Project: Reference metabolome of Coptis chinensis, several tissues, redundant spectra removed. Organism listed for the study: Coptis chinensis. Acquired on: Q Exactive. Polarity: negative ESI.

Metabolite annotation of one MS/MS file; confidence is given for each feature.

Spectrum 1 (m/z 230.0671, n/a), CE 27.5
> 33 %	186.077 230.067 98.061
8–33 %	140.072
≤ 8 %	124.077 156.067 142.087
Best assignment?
The ion is C9H12NO6-.
Peaks:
- m/z 230.067 C9H12NO6- (precursor)
- m/z 186.077 C8H12NO4-
- m/z 140.072 C7H10NO2-
- m/z 124.077 C7H10NO-
- m/z 98.061 C5H8NO-

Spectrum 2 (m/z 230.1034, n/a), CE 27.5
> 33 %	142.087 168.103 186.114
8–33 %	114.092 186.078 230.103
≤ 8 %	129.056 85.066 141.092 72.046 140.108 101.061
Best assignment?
C10H16NO5-; most likely C10H17NO5 as [M-H]-. No structure assigned. Likely class: Carboxylic acids and derivatives.
Peaks:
- m/z 230.103 C10H16NO5- (precursor)
- m/z 186.114 C9H16NO3-
- m/z 186.078 C8H12NO4-
- m/z 168.103 C9H14NO2-
- m/z 142.087 C7H12NO2-
- m/z 141.092 C8H13O2-
- m/z 129.056 C6H9O3-
- m/z 114.092 C6H12NO-
- m/z 85.066 C5H9O-

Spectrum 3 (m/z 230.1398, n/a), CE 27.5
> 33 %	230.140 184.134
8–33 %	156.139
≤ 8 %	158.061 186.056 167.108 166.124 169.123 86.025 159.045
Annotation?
The ion is C11H20NO4-.
Peaks:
- m/z 230.140 C11H20NO4- (precursor)
- m/z 184.134 C10H18NO2-
- m/z 169.123 C10H17O2-
- m/z 167.108 C10H15O2-
- m/z 166.124 C10H16NO-
- m/z 156.139 C9H18NO-

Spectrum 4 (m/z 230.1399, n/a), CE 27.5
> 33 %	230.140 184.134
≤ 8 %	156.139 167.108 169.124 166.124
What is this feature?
The ion is C11H20NO4-.
Peaks:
- m/z 230.140 C11H20NO4- (precursor)
- m/z 184.134 C10H18NO2-
- m/z 169.124 C10H17O2-
- m/z 167.108 C10H15O2-
- m/z 166.124 C10H16NO-
- m/z 156.139 C9H18NO-

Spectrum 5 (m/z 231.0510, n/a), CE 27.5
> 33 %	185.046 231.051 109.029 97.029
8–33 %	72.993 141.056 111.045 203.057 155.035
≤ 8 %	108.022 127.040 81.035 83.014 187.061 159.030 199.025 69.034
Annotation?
The ion is C9H11O7-.
Peaks:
- m/z 231.051 C9H11O7- (precursor)
- m/z 203.057 C8H11O6-
- m/z 187.061 C8H11O5-
- m/z 185.046 C8H9O5-
- m/z 159.030 C6H7O5-
- m/z 155.035 C7H7O4-
- m/z 141.056 C7H9O3-
- m/z 127.040 C6H7O3-
- m/z 111.045 C6H7O2-
- m/z 109.029 C6H5O2-
- m/z 97.029 C5H5O2-
- m/z 83.014 C4H3O2-
- m/z 81.035 C5H5O-
- m/z 72.993 C2HO3-

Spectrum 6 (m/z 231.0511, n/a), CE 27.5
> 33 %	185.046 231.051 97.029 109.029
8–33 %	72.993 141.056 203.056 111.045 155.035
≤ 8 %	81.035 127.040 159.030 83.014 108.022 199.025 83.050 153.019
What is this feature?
The ion is C9H11O7-.
Peaks:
- m/z 231.051 C9H11O7- (precursor)
- m/z 203.056 C8H11O6-
- m/z 185.046 C8H9O5-
- m/z 159.030 C6H7O5-
- m/z 155.035 C7H7O4-
- m/z 141.056 C7H9O3-
- m/z 127.040 C6H7O3-
- m/z 111.045 C6H7O2-
- m/z 109.029 C6H5O2-
- m/z 97.029 C5H5O2-
- m/z 81.035 C5H5O-
- m/z 72.993 C2HO3-

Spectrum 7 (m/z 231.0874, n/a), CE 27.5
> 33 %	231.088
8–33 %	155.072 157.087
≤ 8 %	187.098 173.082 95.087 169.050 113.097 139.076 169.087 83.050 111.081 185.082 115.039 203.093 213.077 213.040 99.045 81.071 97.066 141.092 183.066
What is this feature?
The ion is C10H15O6-.
Peaks:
- m/z 231.088 C10H15O6- (precursor)
- m/z 213.077 C10H13O5-
- m/z 203.093 C9H15O5-
- m/z 187.098 C9H15O4-
- m/z 185.082 C9H13O4-
- m/z 173.082 C8H13O4-
- m/z 169.087 C9H13O3-
- m/z 169.050 C8H9O4-
- m/z 157.087 C8H13O3-
- m/z 155.072 C8H11O3-
- m/z 139.076 C8H11O2-
- m/z 115.039 C5H7O3-
- m/z 113.097 C7H13O-
- m/z 111.081 C7H11O-
- m/z 99.045 C5H7O2-
- m/z 95.087 C7H11-
- m/z 83.050 C5H7O-

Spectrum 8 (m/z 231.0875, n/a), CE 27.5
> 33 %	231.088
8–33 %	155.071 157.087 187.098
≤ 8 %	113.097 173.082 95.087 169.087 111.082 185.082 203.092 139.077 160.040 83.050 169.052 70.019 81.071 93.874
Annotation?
The ion is C10H15O6-.
Peaks:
- m/z 231.088 C10H15O6- (precursor)
- m/z 203.092 C9H15O5-
- m/z 187.098 C9H15O4-
- m/z 185.082 C9H13O4-
- m/z 173.082 C8H13O4-
- m/z 169.087 C9H13O3-
- m/z 157.087 C8H13O3-
- m/z 155.071 C8H11O3-
- m/z 139.077 C8H11O2-
- m/z 113.097 C7H13O-
- m/z 111.082 C7H11O-
- m/z 95.087 C7H11-
- m/z 83.050 C5H7O-
- m/z 81.071 C6H9-

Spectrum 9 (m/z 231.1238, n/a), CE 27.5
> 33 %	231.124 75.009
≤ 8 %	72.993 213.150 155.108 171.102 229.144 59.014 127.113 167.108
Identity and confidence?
The ion is C11H19O5-.
Peaks:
- m/z 231.124 C11H19O5- (precursor)
- m/z 171.102 C9H15O3-
- m/z 155.108 C9H15O2-
- m/z 75.009 C2H3O3-
- m/z 72.993 C2HO3-
- m/z 59.014 C2H3O2-

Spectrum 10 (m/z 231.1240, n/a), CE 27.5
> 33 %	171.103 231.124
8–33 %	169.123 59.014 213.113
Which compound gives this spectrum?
The ion is C11H19O5-. Likely class: Hydroxy acids and derivatives.
Peaks:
- m/z 231.124 C11H19O5- (precursor)
- m/z 213.113 C11H17O4-
- m/z 171.103 C9H15O3-
- m/z 169.123 C10H17O2-
- m/z 59.014 C2H3O2-

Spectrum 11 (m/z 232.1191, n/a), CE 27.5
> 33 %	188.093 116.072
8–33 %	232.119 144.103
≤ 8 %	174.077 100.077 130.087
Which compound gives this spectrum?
The ion is C10H18NO5-.
Peaks:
- m/z 232.119 C10H18NO5- (precursor)
- m/z 188.093 C8H14NO4-
- m/z 174.077 C7H12NO4-
- m/z 144.103 C7H14NO2-
- m/z 116.072 C5H10NO2-
- m/z 100.077 C5H10NO-

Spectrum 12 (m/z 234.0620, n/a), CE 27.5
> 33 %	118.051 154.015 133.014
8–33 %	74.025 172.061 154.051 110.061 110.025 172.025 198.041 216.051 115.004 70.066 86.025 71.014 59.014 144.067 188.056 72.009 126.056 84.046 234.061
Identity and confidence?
The ion is C8H12NO7-.
Peaks:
- m/z 234.061 C8H12NO7- (precursor)
- m/z 216.051 C8H10NO6-
- m/z 198.041 C8H8NO5-
- m/z 188.056 C7H10NO5-
- m/z 172.061 C7H10NO4-
- m/z 172.025 C6H6NO5-
- m/z 154.051 C7H8NO3-
- m/z 154.015 C6H4NO4-
- m/z 144.067 C6H10NO3-
- m/z 133.014 C4H5O5-
- m/z 126.056 C6H8NO2-
- m/z 118.051 C4H8NO3-
- m/z 115.004 C4H3O4-
- m/z 110.061 C6H8NO-
- m/z 110.025 C5H4NO2-
- m/z 86.025 C3H4NO2-
- m/z 84.046 C4H6NO-
- m/z 74.025 C2H4NO2-
- m/z 72.009 C2H2NO2-
- m/z 71.014 C3H3O2-
- m/z 70.066 C4H8N-
- m/z 59.014 C2H3O2-

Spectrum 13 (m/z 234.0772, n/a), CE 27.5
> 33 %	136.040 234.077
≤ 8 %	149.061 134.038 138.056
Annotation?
The ion is C12H12NO4-.
Peaks:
- m/z 234.077 C12H12NO4- (precursor)
- m/z 149.061 C9H9O2-
- m/z 136.040 C7H6NO2-

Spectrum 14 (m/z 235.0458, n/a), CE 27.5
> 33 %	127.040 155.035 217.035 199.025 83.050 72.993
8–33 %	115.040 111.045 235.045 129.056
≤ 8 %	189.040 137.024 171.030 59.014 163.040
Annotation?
The ion is C8H11O8-.
Peaks:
- m/z 235.045 C8H11O8- (precursor)
- m/z 217.035 C8H9O7-
- m/z 199.025 C8H7O6-
- m/z 189.040 C7H9O6-
- m/z 171.030 C7H7O5-
- m/z 155.035 C7H7O4-
- m/z 137.024 C7H5O3-
- m/z 129.056 C6H9O3-
- m/z 127.040 C6H7O3-
- m/z 115.040 C5H7O3-
- m/z 111.045 C6H7O2-
- m/z 83.050 C5H7O-
- m/z 72.993 C2HO3-

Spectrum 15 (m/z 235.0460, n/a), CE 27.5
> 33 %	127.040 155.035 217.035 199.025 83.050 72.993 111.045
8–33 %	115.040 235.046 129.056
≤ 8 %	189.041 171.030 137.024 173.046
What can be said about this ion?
The ion is C8H11O8-.
Peaks:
- m/z 235.046 C8H11O8- (precursor)
- m/z 217.035 C8H9O7-
- m/z 199.025 C8H7O6-
- m/z 189.041 C7H9O6-
- m/z 171.030 C7H7O5-
- m/z 155.035 C7H7O4-
- m/z 137.024 C7H5O3-
- m/z 129.056 C6H9O3-
- m/z 127.040 C6H7O3-
- m/z 115.040 C5H7O3-
- m/z 111.045 C6H7O2-
- m/z 83.050 C5H7O-
- m/z 72.993 C2HO3-

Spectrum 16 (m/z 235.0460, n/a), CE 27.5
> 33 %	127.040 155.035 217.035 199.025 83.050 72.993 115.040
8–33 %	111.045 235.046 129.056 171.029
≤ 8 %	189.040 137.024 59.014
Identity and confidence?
The ion is C8H11O8-.
Peaks:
- m/z 235.046 C8H11O8- (precursor)
- m/z 217.035 C8H9O7-
- m/z 199.025 C8H7O6-
- m/z 189.040 C7H9O6-
- m/z 171.029 C7H7O5-
- m/z 155.035 C7H7O4-
- m/z 137.024 C7H5O3-
- m/z 129.056 C6H9O3-
- m/z 127.040 C6H7O3-
- m/z 115.040 C5H7O3-
- m/z 111.045 C6H7O2-
- m/z 83.050 C5H7O-
- m/z 72.993 C2HO3-

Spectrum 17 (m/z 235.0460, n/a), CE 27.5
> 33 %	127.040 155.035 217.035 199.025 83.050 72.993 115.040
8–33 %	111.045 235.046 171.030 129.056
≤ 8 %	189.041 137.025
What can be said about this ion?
The ion is C8H11O8-.
Peaks:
- m/z 235.046 C8H11O8- (precursor)
- m/z 217.035 C8H9O7-
- m/z 199.025 C8H7O6-
- m/z 189.041 C7H9O6-
- m/z 171.030 C7H7O5-
- m/z 155.035 C7H7O4-
- m/z 137.025 C7H5O3-
- m/z 129.056 C6H9O3-
- m/z 127.040 C6H7O3-
- m/z 115.040 C5H7O3-
- m/z 111.045 C6H7O2-
- m/z 83.050 C5H7O-
- m/z 72.993 C2HO3-

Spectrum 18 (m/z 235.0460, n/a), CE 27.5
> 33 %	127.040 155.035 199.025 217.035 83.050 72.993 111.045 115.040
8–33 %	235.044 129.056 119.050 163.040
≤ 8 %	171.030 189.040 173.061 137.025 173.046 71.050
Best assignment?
The ion is C8H11O8-.
Peaks:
- m/z 235.044 C8H11O8- (precursor)
- m/z 217.035 C8H9O7-
- m/z 199.025 C8H7O6-
- m/z 189.040 C7H9O6-
- m/z 171.030 C7H7O5-
- m/z 155.035 C7H7O4-
- m/z 129.056 C6H9O3-
- m/z 127.040 C6H7O3-
- m/z 115.040 C5H7O3-
- m/z 111.045 C6H7O2-
- m/z 83.050 C5H7O-
- m/z 72.993 C2HO3-

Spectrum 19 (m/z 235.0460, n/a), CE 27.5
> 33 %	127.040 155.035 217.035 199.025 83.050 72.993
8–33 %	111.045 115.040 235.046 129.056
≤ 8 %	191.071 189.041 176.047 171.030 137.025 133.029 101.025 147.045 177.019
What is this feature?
The ion is C8H11O8-.
Peaks:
- m/z 235.046 C8H11O8- (precursor)
- m/z 217.035 C8H9O7-
- m/z 199.025 C8H7O6-
- m/z 189.041 C7H9O6-
- m/z 171.030 C7H7O5-
- m/z 155.035 C7H7O4-
- m/z 129.056 C6H9O3-
- m/z 127.040 C6H7O3-
- m/z 115.040 C5H7O3-
- m/z 111.045 C6H7O2-
- m/z 83.050 C5H7O-
- m/z 72.993 C2HO3-

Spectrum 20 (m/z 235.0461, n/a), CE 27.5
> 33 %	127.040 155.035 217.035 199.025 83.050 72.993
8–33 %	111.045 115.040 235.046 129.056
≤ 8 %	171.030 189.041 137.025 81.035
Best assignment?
The ion is C8H11O8-.
Peaks:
- m/z 235.046 C8H11O8- (precursor)
- m/z 217.035 C8H9O7-
- m/z 199.025 C8H7O6-
- m/z 171.030 C7H7O5-
- m/z 155.035 C7H7O4-
- m/z 129.056 C6H9O3-
- m/z 127.040 C6H7O3-
- m/z 115.040 C5H7O3-
- m/z 111.045 C6H7O2-
- m/z 83.050 C5H7O-
- m/z 72.993 C2HO3-
